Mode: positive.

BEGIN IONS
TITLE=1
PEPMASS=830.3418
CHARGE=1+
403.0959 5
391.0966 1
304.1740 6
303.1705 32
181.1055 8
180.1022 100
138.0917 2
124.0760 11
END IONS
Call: Not annotated. Elutes at 3.4 min.

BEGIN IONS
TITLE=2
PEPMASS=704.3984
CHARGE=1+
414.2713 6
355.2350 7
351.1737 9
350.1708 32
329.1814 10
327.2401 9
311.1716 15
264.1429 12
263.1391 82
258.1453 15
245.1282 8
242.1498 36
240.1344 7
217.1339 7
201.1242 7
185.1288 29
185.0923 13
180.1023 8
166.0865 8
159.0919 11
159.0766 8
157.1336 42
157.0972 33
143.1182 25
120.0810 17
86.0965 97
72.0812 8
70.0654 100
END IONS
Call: Fragment formulas: 263.1391 C14H19N2O3+, 86.0965 C5H12N+, 70.0654 C4H8N+. Ion C34H54N7O9+, likely [M+H]+ of C34H53N7O9; structure open. Likely class: Polypeptides. (p = 0.97). Elutes at 3.2 min.

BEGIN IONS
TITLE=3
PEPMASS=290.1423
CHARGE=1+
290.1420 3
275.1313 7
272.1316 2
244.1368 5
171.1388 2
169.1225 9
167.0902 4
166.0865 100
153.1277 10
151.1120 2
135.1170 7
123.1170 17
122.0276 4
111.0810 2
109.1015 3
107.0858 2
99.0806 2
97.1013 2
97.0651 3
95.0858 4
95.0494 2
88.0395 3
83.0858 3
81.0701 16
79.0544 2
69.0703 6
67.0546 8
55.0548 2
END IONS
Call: Peaks explained: 166.0865 C9H12NO2+, 123.1170 C9H15+, 81.0701 C6H9+. Ion C13H24NO4S+, likely [M+H]+ of C13H23NO4S; structure open. Likely class: Carboxylic acids and derivatives. (p = 0.74). Elutes at 3.5 min.

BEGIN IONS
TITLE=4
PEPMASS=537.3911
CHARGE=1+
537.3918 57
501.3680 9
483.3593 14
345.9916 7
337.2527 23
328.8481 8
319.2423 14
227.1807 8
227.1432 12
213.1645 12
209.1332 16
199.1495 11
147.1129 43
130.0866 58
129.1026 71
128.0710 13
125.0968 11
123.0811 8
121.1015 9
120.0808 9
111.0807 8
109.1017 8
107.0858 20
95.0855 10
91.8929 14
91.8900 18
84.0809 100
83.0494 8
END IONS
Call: Level 3: C30H52N2O6 | [M+H]+ | Lys-CA or isomer | C1(O)CC2CC(O)CCC2(C)C2CC(O)C3(C)C(C(C)CCC(=O)NC(CCCCN)C(=O)O)CCC3C12. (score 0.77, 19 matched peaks). Elutes at 3.5 min.

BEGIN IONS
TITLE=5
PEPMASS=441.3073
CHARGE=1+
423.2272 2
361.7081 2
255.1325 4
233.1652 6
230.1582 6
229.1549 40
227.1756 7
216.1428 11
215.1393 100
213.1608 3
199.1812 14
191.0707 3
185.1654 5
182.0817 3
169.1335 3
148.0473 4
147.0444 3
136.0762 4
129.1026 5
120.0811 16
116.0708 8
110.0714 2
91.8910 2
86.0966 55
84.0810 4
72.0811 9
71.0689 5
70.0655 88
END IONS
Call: Fragments: 215.1393 C10H19N2O3+, 86.0966 C5H12N+, 70.0655 C4H8N+. Ion C22H41N4O5+, likely [M+H]+ of C22H40N4O5; structure open. Likely class: Polypeptides. (p = 0.97). Elutes at 2.8 min.
Ranked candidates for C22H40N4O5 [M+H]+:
CCC(C)C(NC(=O)C(N)CC(C)C)C(=O)N1CCCC1C(=O)NC(C(=O)O)C(C)C (in silico) (4%)
CC(C)CC(N)C(=O)NC(CC(C)C)C(=O)N1CCCC1C(=O)NC(C(=O)O)C(C)C (in silico) (3%)
CCC(C)C(N)C(=O)NC(C(=O)N1CCCC1C(=O)NC(C(=O)O)C(C)C)C(C)CC (in silico) (3%)
something else (90%)

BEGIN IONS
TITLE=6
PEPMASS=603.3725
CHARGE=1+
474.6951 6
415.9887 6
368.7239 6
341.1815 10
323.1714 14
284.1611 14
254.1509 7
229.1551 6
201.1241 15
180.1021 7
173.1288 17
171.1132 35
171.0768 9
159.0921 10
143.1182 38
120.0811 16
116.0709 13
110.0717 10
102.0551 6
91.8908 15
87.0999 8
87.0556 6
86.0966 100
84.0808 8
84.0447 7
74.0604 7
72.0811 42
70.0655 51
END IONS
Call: Main product ions: 86.0966 C5H12N+, 70.0655 C4H8N+. Ion C27H51N6O9+, likely [M+H]+ of C27H50N6O9; structure open. Likely class: Carboxylic acids and derivatives. (p = 0.94). Elutes at 2.9 min.

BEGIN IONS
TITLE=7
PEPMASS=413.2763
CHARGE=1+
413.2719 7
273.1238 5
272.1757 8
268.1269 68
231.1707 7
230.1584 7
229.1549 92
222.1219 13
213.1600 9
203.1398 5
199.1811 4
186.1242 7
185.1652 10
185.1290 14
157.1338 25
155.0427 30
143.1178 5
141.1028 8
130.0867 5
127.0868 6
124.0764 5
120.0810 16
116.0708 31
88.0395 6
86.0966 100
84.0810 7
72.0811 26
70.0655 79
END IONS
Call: Main product ions: 229.1549 C11H21N2O3+, 86.0966 C5H12N+. Ion C20H37N4O5+, likely [M+H]+ of C20H36N4O5; structure open. Likely class: Polypeptides. (p = 0.97). Elutes at 2.8 min.

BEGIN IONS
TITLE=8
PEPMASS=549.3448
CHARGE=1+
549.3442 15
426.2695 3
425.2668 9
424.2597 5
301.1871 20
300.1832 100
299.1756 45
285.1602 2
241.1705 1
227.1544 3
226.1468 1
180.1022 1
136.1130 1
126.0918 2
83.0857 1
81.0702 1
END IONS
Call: Unassigned. Elutes at 3.7 min.

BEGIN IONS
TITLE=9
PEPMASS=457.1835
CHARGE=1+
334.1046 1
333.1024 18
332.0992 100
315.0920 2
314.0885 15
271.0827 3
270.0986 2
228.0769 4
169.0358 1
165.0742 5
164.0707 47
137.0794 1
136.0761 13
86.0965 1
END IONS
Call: Unassigned. Elutes at 3.0 min.

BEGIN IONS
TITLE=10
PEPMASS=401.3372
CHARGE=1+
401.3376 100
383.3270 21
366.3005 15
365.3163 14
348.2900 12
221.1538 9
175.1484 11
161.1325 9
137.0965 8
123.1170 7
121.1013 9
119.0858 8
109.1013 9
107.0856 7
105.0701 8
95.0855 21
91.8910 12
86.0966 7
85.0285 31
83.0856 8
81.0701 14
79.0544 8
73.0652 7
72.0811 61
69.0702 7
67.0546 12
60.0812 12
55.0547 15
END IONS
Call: Fragment formulas: 383.3270 C22H43N2O3+, 95.0855 C7H11+, 85.0285 C4H5O2+, 72.0811 C4H10N+. Composition C22H45N2O4+; not identified further. (p = 0.97). Elutes at 3.7 min.

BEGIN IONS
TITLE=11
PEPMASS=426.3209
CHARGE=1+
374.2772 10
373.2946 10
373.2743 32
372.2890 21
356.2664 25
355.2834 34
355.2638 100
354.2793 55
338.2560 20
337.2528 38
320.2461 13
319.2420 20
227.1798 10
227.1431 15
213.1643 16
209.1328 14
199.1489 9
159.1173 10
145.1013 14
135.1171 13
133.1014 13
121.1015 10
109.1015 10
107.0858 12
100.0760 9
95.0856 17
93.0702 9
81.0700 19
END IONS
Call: Composition C24H44NO5+; not identified further. Likely class: Steroids and steroid derivatives. (p = 1.00). Elutes at 3.9 min.

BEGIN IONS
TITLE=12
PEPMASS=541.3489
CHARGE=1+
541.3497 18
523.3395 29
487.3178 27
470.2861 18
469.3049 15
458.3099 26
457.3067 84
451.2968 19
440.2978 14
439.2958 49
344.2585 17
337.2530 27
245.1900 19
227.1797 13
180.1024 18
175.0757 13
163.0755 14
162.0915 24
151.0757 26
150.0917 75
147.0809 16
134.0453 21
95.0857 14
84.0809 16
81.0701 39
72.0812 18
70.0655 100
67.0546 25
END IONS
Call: Assigned ions: 457.3067 C27H41N2O4+, 150.0917 C9H12NO+, 70.0655 C4H8N+. Tentative composition C28H49N2O8+. (p = 0.59). Elutes at 3.8 min.

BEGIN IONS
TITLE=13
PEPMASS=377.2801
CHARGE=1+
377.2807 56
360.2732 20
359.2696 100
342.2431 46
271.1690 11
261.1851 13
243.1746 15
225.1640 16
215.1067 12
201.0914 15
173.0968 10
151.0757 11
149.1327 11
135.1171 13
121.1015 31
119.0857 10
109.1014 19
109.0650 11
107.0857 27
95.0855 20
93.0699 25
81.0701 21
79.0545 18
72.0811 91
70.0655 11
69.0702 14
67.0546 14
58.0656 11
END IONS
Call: Ion C22H37N2O3+, likely [M+H]+ of C22H36N2O3; structure open. (p = 0.92). Elutes at 3.7 min.

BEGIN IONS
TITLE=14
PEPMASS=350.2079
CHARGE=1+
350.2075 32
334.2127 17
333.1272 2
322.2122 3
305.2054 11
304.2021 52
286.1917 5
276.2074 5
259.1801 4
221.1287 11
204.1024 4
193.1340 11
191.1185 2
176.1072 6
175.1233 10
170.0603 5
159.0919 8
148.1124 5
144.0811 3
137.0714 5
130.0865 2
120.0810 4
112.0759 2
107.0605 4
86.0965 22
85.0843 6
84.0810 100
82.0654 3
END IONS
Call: Fragments: 304.2021 C17H26N3O2+, 193.1340 C11H17N2O+, 86.0965 C5H12N+, 84.0810 C5H10N+. Tentative composition C18H28N3O4+. (p = 0.77). Elutes at 3.0 min.

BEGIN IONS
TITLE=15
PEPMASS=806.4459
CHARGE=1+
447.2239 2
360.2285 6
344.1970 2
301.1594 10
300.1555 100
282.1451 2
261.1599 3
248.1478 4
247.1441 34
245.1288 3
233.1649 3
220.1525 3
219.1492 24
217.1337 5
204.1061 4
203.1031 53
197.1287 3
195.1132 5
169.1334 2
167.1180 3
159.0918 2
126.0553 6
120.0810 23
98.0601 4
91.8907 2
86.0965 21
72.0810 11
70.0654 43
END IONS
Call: Fragments: 300.1555 C13H22N3O5+, 247.1441 C14H19N2O2+, 219.1492 C13H19N2O+, 203.1031 C8H15N2O4+, 120.0810 C8H10N+, 70.0654 C4H8N+. Composition C42H60N7O9+; not identified further. Likely class: Polypeptides. (p = 0.99). Elutes at 3.2 min.

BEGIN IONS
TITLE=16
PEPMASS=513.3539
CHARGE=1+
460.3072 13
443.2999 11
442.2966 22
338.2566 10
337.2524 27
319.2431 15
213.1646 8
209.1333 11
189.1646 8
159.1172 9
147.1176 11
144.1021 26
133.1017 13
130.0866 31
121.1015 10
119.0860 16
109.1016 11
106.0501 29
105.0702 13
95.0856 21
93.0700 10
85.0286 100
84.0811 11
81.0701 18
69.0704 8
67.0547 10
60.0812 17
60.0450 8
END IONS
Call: Ion C27H49N2O7+, likely [M+NH4]+ of C27H45NO7; structure open. (p = 0.97). Elutes at 3.8 min.

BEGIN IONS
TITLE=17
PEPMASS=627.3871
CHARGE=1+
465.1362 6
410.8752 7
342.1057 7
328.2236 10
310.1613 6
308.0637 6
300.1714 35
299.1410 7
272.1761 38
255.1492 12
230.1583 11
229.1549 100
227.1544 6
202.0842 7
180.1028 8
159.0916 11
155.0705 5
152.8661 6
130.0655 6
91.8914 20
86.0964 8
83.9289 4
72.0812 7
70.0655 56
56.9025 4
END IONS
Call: Fragment formulas: 300.1714 C17H22N3O2+, 272.1761 C16H22N3O+, 229.1549 C11H21N2O3+, 70.0655 C4H8N+. Ion C33H51N6O6+, likely [M+H]+ of C33H50N6O6; structure open. Likely class: Polypeptides. (p = 0.97). Elutes at 3.5 min.

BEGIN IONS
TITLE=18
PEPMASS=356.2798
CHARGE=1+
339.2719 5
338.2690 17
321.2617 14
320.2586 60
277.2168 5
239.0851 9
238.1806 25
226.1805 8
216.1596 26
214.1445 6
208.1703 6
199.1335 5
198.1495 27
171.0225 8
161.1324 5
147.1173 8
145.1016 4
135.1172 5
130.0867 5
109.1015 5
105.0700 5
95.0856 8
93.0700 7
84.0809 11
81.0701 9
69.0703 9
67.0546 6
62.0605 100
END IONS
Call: Peaks explained: 320.2586 C20H34NO2+, 198.1495 C11H20NO2+, 62.0605 C2H8NO+. Ion C20H38NO4+, likely [M+H]+ of C20H37NO4; structure open. (p = 0.89). Elutes at 3.5 min.

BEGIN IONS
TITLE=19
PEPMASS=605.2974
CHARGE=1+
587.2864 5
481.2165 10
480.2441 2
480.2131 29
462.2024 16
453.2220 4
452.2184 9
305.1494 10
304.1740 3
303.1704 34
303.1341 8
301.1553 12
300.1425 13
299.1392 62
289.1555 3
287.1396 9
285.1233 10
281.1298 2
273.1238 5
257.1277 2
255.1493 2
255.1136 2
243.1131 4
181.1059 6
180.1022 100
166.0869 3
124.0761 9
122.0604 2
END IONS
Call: Ion C33H41N4O7+, likely [M+H]+ of C33H40N4O7; structure open. Likely class: Tetrapyrroles and derivatives. (p = 0.93). Elutes at 3.8 min.

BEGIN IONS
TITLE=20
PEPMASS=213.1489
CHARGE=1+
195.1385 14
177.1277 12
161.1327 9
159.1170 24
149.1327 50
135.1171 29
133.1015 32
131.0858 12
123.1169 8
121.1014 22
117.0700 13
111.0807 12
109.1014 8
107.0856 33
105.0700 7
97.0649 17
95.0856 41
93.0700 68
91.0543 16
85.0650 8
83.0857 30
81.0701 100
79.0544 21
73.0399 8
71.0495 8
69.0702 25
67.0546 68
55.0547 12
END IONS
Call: Fragments: 93.0700 C7H9+, 81.0701 C6H9+, 67.0546 C5H7+. Composition C12H21O3+; not identified further. (p = 1.00). Elutes at 3.9 min.

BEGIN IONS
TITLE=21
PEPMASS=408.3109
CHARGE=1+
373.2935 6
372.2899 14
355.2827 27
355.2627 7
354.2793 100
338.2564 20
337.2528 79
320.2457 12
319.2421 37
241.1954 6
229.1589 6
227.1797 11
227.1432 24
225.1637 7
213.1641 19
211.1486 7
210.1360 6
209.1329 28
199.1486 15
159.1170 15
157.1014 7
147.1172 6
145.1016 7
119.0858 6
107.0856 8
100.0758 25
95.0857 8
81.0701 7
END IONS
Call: Main product ions: 354.2793 C24H36NO+, 337.2528 C24H33O+, 319.2421 C24H31+, 213.1641 C16H21+, 209.1329 C16H17+, 100.0758 C5H10NO+. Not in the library, but it fragments like glycocholic acid (CC(CCC(O)=NCC(=O)O)C1CCC2C3C(O)CC4CC(O)CCC4(C)C3CC(O)C12C) offset by -58.0055 = -C2H2O2. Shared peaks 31, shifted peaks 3. Formula C24H41NO4, [M+H]+. Treat the relationship as a lead only. Elutes at 3.9 min.

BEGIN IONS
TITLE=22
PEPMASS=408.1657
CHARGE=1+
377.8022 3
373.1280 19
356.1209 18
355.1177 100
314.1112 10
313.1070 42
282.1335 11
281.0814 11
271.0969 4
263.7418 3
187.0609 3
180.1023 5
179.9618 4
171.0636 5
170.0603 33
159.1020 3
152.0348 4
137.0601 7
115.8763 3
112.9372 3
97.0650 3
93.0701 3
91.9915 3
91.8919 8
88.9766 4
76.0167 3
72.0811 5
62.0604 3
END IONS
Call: Peaks explained: 355.1177 C20H19O6+, 313.1070 C18H17O5+. Composition C20H26NO8+; not identified further. (p = 0.98). Elutes at 3.3 min.

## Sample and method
Sample origin: Homo sapiens
Instrument: Q Exactive
Preparation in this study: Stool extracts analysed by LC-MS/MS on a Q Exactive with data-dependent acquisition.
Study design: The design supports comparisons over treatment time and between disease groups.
Time: week 2
Material: feces
Clinical group: inflammatory bowel disease
Dataset: Untargeted Metabolomics Samples UCSD
